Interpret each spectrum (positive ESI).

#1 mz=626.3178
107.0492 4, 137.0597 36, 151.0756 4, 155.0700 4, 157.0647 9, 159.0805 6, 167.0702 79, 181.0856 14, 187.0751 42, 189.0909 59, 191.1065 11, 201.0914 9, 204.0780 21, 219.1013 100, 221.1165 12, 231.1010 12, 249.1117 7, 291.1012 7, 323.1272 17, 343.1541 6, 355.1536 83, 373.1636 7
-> C31H48NO12+; most likely C31H44O12 as [M+NH4]+. No structure assigned. Likely class: Lignan glycosides. tR 385 s.
Peak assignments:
- 373.1636 C21H25O6+
- 343.1541 C20H23O5+
- 323.1272 C20H19O4+
- 291.1012 C19H15O3+
- 249.1117 C14H17O4+
- 231.1010 C14H15O3+
- 221.1165 C13H17O3+
- 219.1013 C13H15O3+
- 204.0780 C12H12O3+•
- 201.0914 C13H13O2+
- 191.1065 C12H15O2+
- 189.0909 C12H13O2+
- 187.0751 C12H11O2+
- 181.0856 C10H13O3+
- 167.0702 C9H11O3+
- 159.0805 C11H11O+
- 157.0647 C11H9O+
- 155.0700 C8H11O3+
- 151.0756 C9H11O2+
- 137.0597 C8H9O2+
- 107.0492 C7H7O+

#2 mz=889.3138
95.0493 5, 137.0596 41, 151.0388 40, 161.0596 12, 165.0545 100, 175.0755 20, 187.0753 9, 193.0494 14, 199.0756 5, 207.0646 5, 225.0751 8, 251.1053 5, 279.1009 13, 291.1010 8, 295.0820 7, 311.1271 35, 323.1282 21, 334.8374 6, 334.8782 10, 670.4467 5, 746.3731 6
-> No annotation. tR 393 s.

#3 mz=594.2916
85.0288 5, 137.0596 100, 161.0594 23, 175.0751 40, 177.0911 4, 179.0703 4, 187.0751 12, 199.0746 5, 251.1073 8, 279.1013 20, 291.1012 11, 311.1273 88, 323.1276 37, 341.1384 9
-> C30H44NO11+; most likely C30H40O11 as [M+NH4]+. No structure assigned. Likely class: 2-arylbenzofuran flavonoids. tR 394 s.
Peak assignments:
- 341.1384 C20H21O5+
- 323.1276 C20H19O4+
- 311.1273 C19H19O4+
- 291.1012 C19H15O3+
- 279.1013 C18H15O3+
- 251.1073 C17H15O2+
- 199.0746 C13H11O2+
- 187.0751 C12H11O2+
- 179.0703 C10H11O3+
- 177.0911 C11H13O2+
- 175.0751 C11H11O2+
- 161.0594 C10H9O2+
- 137.0596 C8H9O2+
- 85.0288 C4H5O2+
Structure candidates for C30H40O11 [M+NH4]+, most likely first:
- CCCCOCC=Cc1cc(OC)c2c(c1)C(CO)C(c1ccc(OC3OC(CO)C(O)C(O)C3O)c(OC)c1)O2 (in silico) (0.12)
- something else (0.88)

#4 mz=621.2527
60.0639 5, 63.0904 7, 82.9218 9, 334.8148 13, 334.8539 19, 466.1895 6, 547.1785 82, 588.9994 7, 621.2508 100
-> Unknown. tR 388 s.

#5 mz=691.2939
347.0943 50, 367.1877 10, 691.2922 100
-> Composition C33H48NaO14+; not identified further. tR 395 s.
Peak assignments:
- 691.2922 C33H48NaO14+ (precursor)
- 367.1877 C21H28NaO4+
- 347.0943 C12H20NaO10+

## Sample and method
Species: Fraxinus pennsylvanica
Instrument: Orbitrap Fusion
Material: leaf
Setting: botanical garden, adult live plants
Study: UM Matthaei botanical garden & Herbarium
Tags: Plant peptides
